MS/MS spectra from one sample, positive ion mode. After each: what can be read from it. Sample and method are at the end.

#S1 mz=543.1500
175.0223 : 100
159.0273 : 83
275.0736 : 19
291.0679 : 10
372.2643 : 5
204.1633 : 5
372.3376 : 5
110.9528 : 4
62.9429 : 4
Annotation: No confident match or formula. RT 30 s.

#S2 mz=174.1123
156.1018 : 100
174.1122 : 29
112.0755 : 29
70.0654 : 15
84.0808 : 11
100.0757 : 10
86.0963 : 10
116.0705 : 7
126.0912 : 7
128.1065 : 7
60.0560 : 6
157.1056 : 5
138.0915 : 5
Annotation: Ion C8H16NO3+, likely [M+H]+ of C8H15NO3; structure open. RT 32 s.
Peaks:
  70.0654 C4H8N+
  84.0808 C5H10N+ (C3H6O3 lost)
  86.0963 C5H12N+ (C3H4O3 lost)
  100.0757 C5H10NO+ (C3H6O2 lost)
  112.0755 C6H10NO+ (C2H6O2 lost)
  116.0705 C5H10NO2+ (C3H6O lost)
  126.0912 C7H12NO+ (CH4O2 lost)
  128.1065 C7H14NO+ (CH2O2 lost)
  138.0915 C8H12NO+ (2 H2O lost)
  156.1018 C8H14NO2+ (H2O lost)
  174.1122 C8H16NO3+ precursor

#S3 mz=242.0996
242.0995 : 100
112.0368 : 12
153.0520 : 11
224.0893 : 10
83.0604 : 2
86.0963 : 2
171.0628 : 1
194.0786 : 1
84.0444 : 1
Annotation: Neutral formula C9H17NO5 ([M+Na]+); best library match pantothenic acid, SMILES CC(C)(CO)C(O)C(=O)NCCC(=O)O. Compound class: Organic oxygen compounds > Organooxygen compounds. RT 32 s.
Peaks:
  112.0368 C3H7NNaO2+
  153.0520 C6H10NaO3+ (C3H7NO2 lost)
  171.0628 C6H12NaO4+ (C3H5NO lost)
  194.0786 C8H13NNaO3+ (CH4O2 lost)
  224.0893 C9H15NNaO4+ (H2O lost)
  242.0995 C9H17NNaO5+ precursor

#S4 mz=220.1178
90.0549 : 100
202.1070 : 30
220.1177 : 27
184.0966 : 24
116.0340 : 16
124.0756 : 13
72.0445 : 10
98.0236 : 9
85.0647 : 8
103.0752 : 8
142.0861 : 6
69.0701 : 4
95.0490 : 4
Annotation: Putatively pantothenic acid (C9H17NO5, [M+H]+): CC(C)(CO)C(O)C(=O)NCCC(=O)O. Belongs to Organic oxygen compounds / Organooxygen compounds. RT 32 s.
Peaks:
  69.0701 C5H9+
  72.0445 C3H6NO+
  85.0647 C5H9O+
  90.0549 C3H8NO2+
  95.0490 C6H7O+
  98.0236 C4H4NO2+
  103.0752 C5H11O2+ (piece *C(O)C(C)(C)CO)
  116.0340 C4H6NO3+ (piece *C(=O)NCCC(=O)O)
  124.0756 C7H10NO+ (C2H8O4 lost)
  142.0861 C7H12NO2+ (C2H6O3 lost)
  184.0966 C9H14NO3+ (2 H2O lost)
  202.1070 C9H16NO4+ (H2O lost)
  220.1177 C9H18NO5+ precursor

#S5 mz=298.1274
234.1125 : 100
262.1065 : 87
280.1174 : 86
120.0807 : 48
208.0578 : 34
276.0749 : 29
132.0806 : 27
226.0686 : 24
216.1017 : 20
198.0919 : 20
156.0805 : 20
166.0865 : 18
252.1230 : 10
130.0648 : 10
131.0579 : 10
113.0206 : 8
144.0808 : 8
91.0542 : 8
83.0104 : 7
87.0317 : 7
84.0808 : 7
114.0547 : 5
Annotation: Ion C14H20NO6+, likely [M+H]+ of C14H19NO6; structure open. Likely class: Carboxylic acids and derivatives. RT 32 s.
Ranked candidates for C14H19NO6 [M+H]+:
  O=C(O)C(Cc1ccccc1)NCC1(O)OCC(O)C1O 0.24
  O=C(O)C(Cc1ccccc1)NCC(=O)C(O)C(O)CO 0.19
  something else 0.57
Peaks:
  84.0808 C5H10N+
  91.0542 C7H7+
  114.0547 C5H8NO2+
  120.0807 C8H10N+
  130.0648 C9H8N+
  132.0806 C9H10N+
  144.0808 C10H10N+
  156.0805 C11H10N+
  166.0865 C9H12NO2+
  198.0919 C13H12NO+
  216.1017 C13H14NO2+ (CH6O4 lost)
  234.1125 C13H16NO3+ (CH2O2 + H2O lost)
  252.1230 C13H18NO4+ (CH2O2 lost)
  262.1065 C14H16NO4+ (2 H2O lost)
  280.1174 C14H18NO5+ (H2O lost)

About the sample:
Source: Rattus norvegicus
Instrument: Q Exactive
Run details: method: C18 reverse phase, positive mode, Q Exactive; material: cecum; extract: 50% MeOH; setting: site NY
Title: CMI - SEED - Cecum Metabolomics
Repository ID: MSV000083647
